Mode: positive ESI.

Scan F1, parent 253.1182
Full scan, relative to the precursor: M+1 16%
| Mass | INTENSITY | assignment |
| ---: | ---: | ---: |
| 60.044 | 71 | C2H6NO+ |
| 103.054 | 5 |  |
| 120.081 | 100 | C8H10N+ |
| 166.086 | 25 | C9H12NO2+ |
| 207.113 | 4 | C11H15N2O2+ |
ID: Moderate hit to Ser-phe, NC(CO)C(=O)NC(Cc1ccccc1)C(=O)O; C12H16N2O4 as [M+H]+. The formula is firmer than the structure. RT 441 s. Collision energy 50.

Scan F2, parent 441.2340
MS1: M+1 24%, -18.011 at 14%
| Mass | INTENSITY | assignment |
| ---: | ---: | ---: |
| 70.065 | 100 | C4H8N+ |
| 169.133 | 8 | C9H17N2O+ |
| 245.113 | 23 | C10H17N2O5+ |
ID: C20H33N4O7+; most likely C20H32N4O7 as [M+H]+. No structure assigned. RT 439 s. Collision energy 50.
Ranked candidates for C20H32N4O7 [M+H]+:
CC(C)C(NC(=O)C1CCCN1)C(=O)N1CCCC1C(=O)NC(CCC(=O)O)C(=O)O (in silico) 0.16
CC(C)C(N)C(=O)N1CCCC1C(=O)N1CCCC1C(=O)NC(CCC(=O)O)C(=O)O (in silico) 0.03
none of these 0.81

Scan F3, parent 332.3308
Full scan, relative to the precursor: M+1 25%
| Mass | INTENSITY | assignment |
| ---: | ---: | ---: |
| 58.065 | 36 | C3H8N+ |
| 86.096 | 8 | C5H12N+ |
| 91.054 | 100 | C7H7+ |
| 240.269 | 20 | C16H34N+ |
| 332.331 | 32 | C23H42N+ precursor |
ID: The ion is C23H42N+. Likely class: Benzene and substituted derivatives. RT 439 s. Collision energy 50.

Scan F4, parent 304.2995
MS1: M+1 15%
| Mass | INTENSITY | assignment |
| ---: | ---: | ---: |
| 56.049 | 8 | C3H6N+ |
| 58.065 | 48 | C3H8N+ |
| 70.065 | 6 | C4H8N+ |
| 74.060 | 6 |  |
| 84.081 | 28 | C5H10N+ |
| 86.096 | 20 | C5H12N+ |
| 91.054 | 100 | C7H7+ |
| 110.096 | 14 | C7H12N+ |
| 212.237 | 21 | C14H30N+ |
| 304.300 | 35 | C21H38N+ precursor |
ID: The ion is C21H38N+. RT 437 s. Collision energy 50.

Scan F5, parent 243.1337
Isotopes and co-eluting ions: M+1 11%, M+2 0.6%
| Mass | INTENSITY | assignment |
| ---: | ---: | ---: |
| 56.049 | 5 | C3H6N+ |
| 84.044 | 97 | C4H6NO+ |
| 86.096 | 100 | C5H12N+ |
| 132.102 | 26 | C6H14NO2+ |
| 197.128 | 12 | C10H17N2O2+ |
ID: The ion is C11H19N2O4+. RT 442 s. Collision energy 50.

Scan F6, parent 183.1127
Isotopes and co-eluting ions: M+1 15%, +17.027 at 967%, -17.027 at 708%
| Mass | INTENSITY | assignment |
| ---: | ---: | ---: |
| 44.049 | 28 | C2H6N+ |
| 67.054 | 8 | C5H7+ |
| 70.065 | 9 | C4H8N+ |
| 71.060 | 20 | C3H7N2+ |
| 84.081 | 42 | C5H10N+ |
| 99.055 | 100 | C4H7N2O+ |
| 112.076 | 10 | C6H10NO+ |
| 127.050 | 9 | C5H7N2O2+ |
| 155.117 | 19 | C8H15N2O+ |
| 183.113 | 33 | C9H15N2O2+ precursor |
ID: The ion is C9H15N2O2+. RT 441 s. Collision energy 50.

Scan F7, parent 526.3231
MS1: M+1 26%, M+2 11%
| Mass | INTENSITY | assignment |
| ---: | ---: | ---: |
| 70.065 | 100 | C4H8N+ |
| 72.081 | 6 | C4H10N+ |
| 86.096 | 8 | C5H12N+ |
| 153.102 | 6 | C8H13N2O+ |
| 217.118 | 4 | C9H17N2O4+ |
| 229.155 | 6 | C11H21N2O3+ |
| 312.193 | 4 |  |
| 427.257 | 7 |  |
ID: C25H44N5O7+; most likely C25H43N5O7 as [M+H]+. No structure assigned. Likely class: Polypeptides. RT 438 s. Collision energy 50.

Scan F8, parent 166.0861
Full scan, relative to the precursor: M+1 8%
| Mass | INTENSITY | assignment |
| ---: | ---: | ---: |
| 103.054 | 15 | C8H7+ |
| 120.081 | 100 | C8H10N+ |
ID: Neutral formula C9H11NO2 ([M+H]+); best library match Phenylalanine, SMILES NC(Cc1ccccc1)C(=O)O. RT 439 s. Collision energy 50.

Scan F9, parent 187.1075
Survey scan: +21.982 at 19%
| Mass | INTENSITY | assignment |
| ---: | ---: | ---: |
| 56.050 | 5 | C3H6N+ |
| 70.065 | 100 | C4H8N+ |
| 72.081 | 6 | C4H10N+ |
| 84.044 | 6 | C4H6NO+ |
| 187.106 | 6 | C8H15N2O3+ precursor |
ID: C8H15N2O3+; most likely C8H14N2O3 as [M+H]+. No structure assigned. RT 442 s. Collision energy 50.
Ranked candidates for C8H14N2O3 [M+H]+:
Alanyl-proline, CC(N)C(=O)N1CCCC1C(=O)O 0.11
H-pro-ala-oh, CC(NC(=O)C1CCCN1)C(=O)O 0.07
none of these 0.82

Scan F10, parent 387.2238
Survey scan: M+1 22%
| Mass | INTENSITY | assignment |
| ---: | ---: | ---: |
| 70.065 | 100 | C4H8N+ |
| 72.081 | 14 | C4H10N+ |
| 86.097 | 6 | C5H12N+ |
| 97.958 | 7 |  |
| 166.099 | 6 |  |
| 173.129 | 13 | C8H17N2O2+ |
| 187.108 | 30 | C8H15N2O3+ |
| 203.968 | 7 |  |
| 297.351 | 6 |  |
ID: C17H31N4O6+; most likely C17H30N4O6 as [M+H]+. No structure assigned. RT 440 s. Collision energy 50.
Ranked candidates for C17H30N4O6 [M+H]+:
CC(NC(=O)C1CCCN1C(=O)C(NC(=O)C(N)C(C)O)C(C)C)C(=O)O (in silico) 0.18
CC(C)C(NC(=O)C(N)C(C)O)C(=O)N1CCCC1C(=O)N(C)CC(=O)O 0.06
none of these 0.76

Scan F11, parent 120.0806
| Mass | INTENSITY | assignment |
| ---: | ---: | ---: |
| 56.049 | 8 | C3H6N+ |
| 74.060 | 7 |  |
| 77.038 | 4 | C6H5+ |
| 91.054 | 6 | C7H7+ |
| 93.070 | 9 | C7H9+ |
| 103.054 | 53 | C8H7+ |
| 120.081 | 100 | C8H10N+ precursor |
ID: The ion is C8H10N+. May be an in-source fragment. RT 441 s. Collision energy 50.

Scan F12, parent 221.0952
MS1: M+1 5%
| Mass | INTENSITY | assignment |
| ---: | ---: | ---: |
| 56.049 | 75 | C3H6N+ |
| 60.044 | 100 | C2H6NO+ |
| 61.011 | 38 | C2H5S+ |
| 62.049 | 20 |  |
| 74.060 | 20 | C3H8NO+ |
| 86.096 | 75 | C5H12N+ |
| 87.100 | 19 |  |
| 104.053 | 59 | C4H10NS+ |
| 133.032 | 41 | C5H9O2S+ |
| 150.058 | 45 | C5H12NO2S+ |
ID: C8H17N2O3S+; most likely C8H16N2O3S as [M+H]+. No structure assigned. Likely class: Carboxylic acids and derivatives. RT 437 s. Collision energy 50.
Ranked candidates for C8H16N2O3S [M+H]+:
Alanyl-methionine, CSCCC(NC(=O)C(C)N)C(=O)O 0.45
none of these 0.55

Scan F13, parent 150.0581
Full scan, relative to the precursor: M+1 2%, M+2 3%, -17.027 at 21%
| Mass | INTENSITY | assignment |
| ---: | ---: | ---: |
| 56.049 | 100 | C3H6N+ |
| 61.011 | 67 | C2H5S+ |
| 74.024 | 6 | C2H4NO2+ |
| 74.060 | 4 | C3H8NO+ |
| 87.026 | 10 | C4H7S+ |
| 102.055 | 12 | C4H8NO2+ |
| 104.053 | 35 | C4H10NS+ |
| 133.032 | 25 | C5H9O2S+ |
ID: [M+H]+ of Methionine (C5H11NO2S); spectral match. CSCCC(N)C(=O)O Co-elutes with F12, which gives this ion as a fragment: possibly formed in the source. RT 439 s. Collision energy 50.

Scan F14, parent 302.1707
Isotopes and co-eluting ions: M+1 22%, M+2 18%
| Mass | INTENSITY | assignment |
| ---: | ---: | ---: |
| 70.065 | 100 | C4H8N+ |
| 72.081 | 30 | C4H10N+ |
| 84.081 | 25 | C5H10N+ |
| 86.097 | 13 | C5H12N+ |
| 100.076 | 8 | C5H10NO+ |
| 116.071 | 25 | C5H10NO2+ |
| 159.113 | 21 | C7H15N2O2+ |
| 169.134 | 9 | C9H17N2O+ |
ID: C13H24N3O5+; most likely C13H23N3O5 as [M+H]+. No structure assigned. RT 437 s. Collision energy 50.

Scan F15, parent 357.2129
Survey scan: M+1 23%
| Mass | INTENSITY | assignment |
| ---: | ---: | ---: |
| 70.065 | 100 | C4H8N+ |
| 72.081 | 44 | C4H10N+ |
| 84.044 | 26 | C4H6NO+ |
| 84.081 | 83 | C5H10N+ |
| 86.097 | 16 | C5H12N+ |
| 129.102 | 19 | C6H13N2O+ |
| 130.086 | 26 | C6H12NO2+ |
| 147.113 | 13 | C6H15N2O2+ |
| 183.112 | 24 | C9H15N2O2+ |
| 357.217 | 15 | C16H29N4O5+ precursor |
ID: C16H29N4O5+; most likely C16H28N4O5 as [M+H]+. No structure assigned. RT 437 s. Collision energy 50.
Ranked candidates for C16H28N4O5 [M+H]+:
PyroGlu-Val-Lys, CC(C)C(NC(=O)C1CCC(=O)N1)C(=O)NC(CCCCN)C(=O)O 0.19
none of these 0.81

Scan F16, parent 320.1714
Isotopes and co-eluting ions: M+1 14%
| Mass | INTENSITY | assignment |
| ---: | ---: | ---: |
| 70.065 | 12 | C4H8N+ |
| 85.040 | 15 | C3H5N2O+ |
| 98.060 | 42 | C5H8NO+ |
| 107.049 | 24 | C7H7O+ |
| 134.060 | 9 | C8H8NO+ |
| 136.076 | 16 | C8H10NO+ |
| 216.102 | 19 | C13H14NO2+ |
| 233.129 | 32 | C13H17N2O2+ |
| 261.123 | 100 | C14H17N2O3+ |
| 320.172 | 33 | C15H22N5O3+ precursor |
ID: C15H22N5O3+; most likely C15H21N5O3 as [M+H]+. No structure assigned. RT 438 s. Collision energy 50.
Ranked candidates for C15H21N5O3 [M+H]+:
N=C(N)NCCCC1NC(=O)C(Cc2ccc(O)cc2)NC1=O 0.50
none of these 0.50

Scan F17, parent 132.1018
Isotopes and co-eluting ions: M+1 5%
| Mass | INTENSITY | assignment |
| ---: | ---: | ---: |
| 44.049 | 12 | C2H6N+ |
| 57.034 | 5 |  |
| 69.070 | 8 | C5H9+ |
| 86.096 | 100 | C5H12N+ |
ID: [M+H]+ of C6H13NO2. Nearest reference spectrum Leucine, CC(C)CC(N)C(=O)O; the fit is partial, so an isomer is as likely. The spectrum does not separate it from Norleucine (CCCCC(N)C(=O)O). RT 441 s. Collision energy 50.

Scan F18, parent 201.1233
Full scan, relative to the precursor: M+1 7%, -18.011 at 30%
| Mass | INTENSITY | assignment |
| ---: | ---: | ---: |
| 60.044 | 27 | C2H6NO+ |
| 69.070 | 17 | C5H9+ |
| 72.081 | 38 | C4H10N+ |
| 74.060 | 20 | C3H8NO+ |
| 84.081 | 13 | C5H10N+ |
| 86.096 | 100 | C5H12N+ |
| 99.055 | 22 | C4H7N2O+ |
| 100.059 | 17 |  |
| 173.128 | 24 | C8H17N2O2+ |
| 184.116 | 27 |  |
ID: The ion is C9H17N2O3+. RT 441 s. Collision energy 50.
Ranked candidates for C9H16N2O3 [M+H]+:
Cyclo-(Ile-Ser), CCC(C)C1NC(=O)C(CO)NC1=O 0.10
CC(C)CC1N=C(O)C(CO)N=C1O 0.04
none of these 0.86

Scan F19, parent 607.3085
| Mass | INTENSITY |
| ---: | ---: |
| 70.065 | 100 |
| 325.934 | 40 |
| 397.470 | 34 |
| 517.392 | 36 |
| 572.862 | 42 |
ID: Not annotated. RT 436 s. Collision energy 50.

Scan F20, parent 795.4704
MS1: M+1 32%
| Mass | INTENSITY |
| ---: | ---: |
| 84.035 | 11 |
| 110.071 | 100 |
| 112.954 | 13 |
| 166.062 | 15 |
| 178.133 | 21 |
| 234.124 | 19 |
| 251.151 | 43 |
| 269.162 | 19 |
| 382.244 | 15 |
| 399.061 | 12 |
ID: Unassigned. RT 441 s. Collision energy 50.

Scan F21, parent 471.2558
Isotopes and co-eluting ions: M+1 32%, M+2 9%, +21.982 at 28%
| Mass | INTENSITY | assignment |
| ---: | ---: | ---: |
| 70.065 | 100 | C4H8N+ |
| 72.081 | 54 | C4H10N+ |
| 127.087 | 30 | C6H11N2O+ |
| 155.081 | 15 | C7H11N2O2+ |
| 187.108 | 31 | C8H15N2O3+ |
| 244.130 | 8 |  |
ID: The ion is C20H35N6O7+. Likely class: Polypeptides. RT 440 s. Collision energy 50.

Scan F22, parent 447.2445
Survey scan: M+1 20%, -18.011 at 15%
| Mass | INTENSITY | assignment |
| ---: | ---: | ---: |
| 70.065 | 16 | C4H8N+ |
| 72.081 | 100 | C4H10N+ |
| 86.096 | 84 | C5H12N+ |
| 173.128 | 37 | C8H17N2O2+ |
| 197.128 | 12 | C10H17N2O2+ |
| 269.213 | 10 |  |
| 275.992 | 13 |  |
| 288.742 | 10 |  |
ID: C19H35N4O8+; most likely C19H34N4O8 as [M+H]+. No structure assigned. RT 441 s. Collision energy 50.
Ranked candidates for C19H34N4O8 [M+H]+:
CCC(C)C(N)C(=O)NC(C(=O)NC(C(=O)NC(CC(=O)O)C(=O)O)C(C)C)C(C)O (in silico) 0.14
none of these 0.86

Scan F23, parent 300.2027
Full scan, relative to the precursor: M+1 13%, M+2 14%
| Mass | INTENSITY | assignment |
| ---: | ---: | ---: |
| 55.054 | 18 | C4H7+ |
| 70.065 | 63 | C4H8N+ |
| 72.081 | 25 | C4H10N+ |
| 81.070 | 10 | C6H9+ |
| 86.096 | 15 | C5H12N+ |
| 98.096 | 100 | C6H12N+ |
| 141.102 | 10 | C7H13N2O+ |
| 175.119 | 11 | C6H15N4O2+ |
| 283.177 | 16 | C13H23N4O3+ |
| 300.205 | 24 | C13H26N5O3+ precursor |
ID: C13H26N5O3+; most likely C13H25N5O3 as [M+H]+. No structure assigned. Likely class: Carboxylic acids and derivatives. RT 439 s. Collision energy 50.

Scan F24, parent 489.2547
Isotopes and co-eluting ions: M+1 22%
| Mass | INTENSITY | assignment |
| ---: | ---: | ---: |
| 55.054 | 13 | C4H7+ |
| 70.065 | 72 | C4H8N+ |
| 72.081 | 89 | C4H10N+ |
| 84.044 | 41 | C4H6NO+ |
| 86.096 | 100 | C5H12N+ |
| 102.055 | 26 | C4H8NO2+ |
| 120.081 | 12 | C8H10N+ |
| 148.061 | 13 | C5H10NO4+ |
| 197.128 | 11 | C10H17N2O2+ |
| 215.139 | 29 | C10H19N2O3+ |
ID: C21H37N4O9+; most likely C21H36N4O9 as [M+H]+. No structure assigned. Likely class: Polypeptides. RT 437 s. Collision energy 50.

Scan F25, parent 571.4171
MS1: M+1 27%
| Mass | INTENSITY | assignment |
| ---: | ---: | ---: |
| 70.065 | 12 | C4H8N+ |
| 72.081 | 18 | C4H10N+ |
| 84.081 | 100 | C5H10N+ |
| 86.096 | 23 | C5H12N+ |
| 101.108 | 5 | C5H13N2+ |
| 129.102 | 29 | C6H13N2O+ |
| 183.149 | 10 | C10H19N2O+ |
| 185.164 | 10 | C10H21N2O+ |
| 197.165 | 4 | C11H21N2O+ |
| 213.160 | 6 | C11H21N2O2+ |
ID: The ion is C28H55N6O6+. RT 440 s. Collision energy 50.

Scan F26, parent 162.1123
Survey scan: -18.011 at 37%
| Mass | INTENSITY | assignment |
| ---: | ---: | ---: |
| 43.018 | 32 | C2H3O+ |
| 57.033 | 9 | C3H5O+ |
| 60.081 | 67 | C3H10N+ |
| 85.028 | 33 | C4H5O2+ |
| 102.091 | 35 | C5H12NO+ |
| 103.039 | 70 | C4H7O3+ |
| 162.112 | 100 | C7H16NO3+ precursor |
ID: The ion is C7H16NO3+. RT 439 s. Collision energy 50.

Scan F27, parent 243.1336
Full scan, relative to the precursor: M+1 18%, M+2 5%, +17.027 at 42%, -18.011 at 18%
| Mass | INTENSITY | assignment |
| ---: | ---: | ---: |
| 84.044 | 100 | C4H6NO+ |
| 84.081 | 10 | C5H10N+ |
| 86.096 | 98 | C5H12N+ |
| 98.060 | 9 | C5H8NO+ |
| 98.096 | 24 | C6H12N+ |
| 109.076 | 10 | C6H9N2+ |
| 132.102 | 19 | C6H14NO2+ |
| 153.102 | 25 | C8H13N2O+ |
| 197.128 | 24 | C10H17N2O2+ |
| 243.134 | 20 | C11H19N2O4+ precursor |
ID: The ion is C11H19N2O4+. RT 437 s. Collision energy 50.

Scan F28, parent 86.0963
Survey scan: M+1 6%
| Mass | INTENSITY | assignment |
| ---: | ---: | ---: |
| 41.038 | 26 | C3H5+ |
| 42.034 | 5 | C2H4N+ |
| 43.054 | 16 | C3H7+ |
| 44.049 | 93 | C2H6N+ |
| 57.057 | 11 |  |
| 58.065 | 5 | C3H8N+ |
| 69.070 | 47 | C5H9+ |
| 86.096 | 100 | C5H12N+ precursor |
ID: The ion is C5H12N+. RT 442 s. Collision energy 50.

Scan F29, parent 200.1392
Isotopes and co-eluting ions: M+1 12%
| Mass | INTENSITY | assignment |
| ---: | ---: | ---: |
| 71.060 | 19 | C3H7N2+ |
| 84.081 | 48 | C5H10N+ |
| 99.055 | 100 | C4H7N2O+ |
| 110.097 | 5 | C7H12N+ |
| 112.076 | 10 | C6H10NO+ |
| 127.050 | 16 | C5H7N2O2+ |
| 128.058 | 7 |  |
| 155.118 | 22 | C8H15N2O+ |
| 183.113 | 70 | C9H15N2O2+ |
| 200.139 | 12 | C9H18N3O2+ precursor |
ID: The ion is C9H18N3O2+. Likely class: Carboxylic acids and derivatives. RT 438 s. Collision energy 50.
Ranked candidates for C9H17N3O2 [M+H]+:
3-(4-aminobutyl)-6-methylpiperazine-2,5-dione, CC1NC(=O)C(CCCCN)NC1=O 0.27
none of these 0.73

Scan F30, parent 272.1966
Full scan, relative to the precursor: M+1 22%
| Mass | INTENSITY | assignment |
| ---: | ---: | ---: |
| 55.054 | 20 | C4H7+ |
| 58.065 | 18 | C3H8N+ |
| 70.065 | 22 | C4H8N+ |
| 72.081 | 94 | C4H10N+ |
| 84.081 | 100 | C5H10N+ |
| 98.096 | 12 | C6H12N+ |
| 110.096 | 22 | C7H12N+ |
| 130.086 | 25 | C6H12NO2+ |
| 173.128 | 63 | C8H17N2O2+ |
| 272.196 | 10 | C13H26N3O3+ precursor |
ID: C13H26N3O3+; most likely C13H25N3O3 as [M+H]+. No structure assigned. RT 438 s. Collision energy 50.

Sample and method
Organism: Escherichia coli
Mass spectrometer: Thermo Orbitrap Exploris 240
Time: 2 h
Material: culture supernatant
Strain: clinical isolate
Dose: 4x MIC
Project: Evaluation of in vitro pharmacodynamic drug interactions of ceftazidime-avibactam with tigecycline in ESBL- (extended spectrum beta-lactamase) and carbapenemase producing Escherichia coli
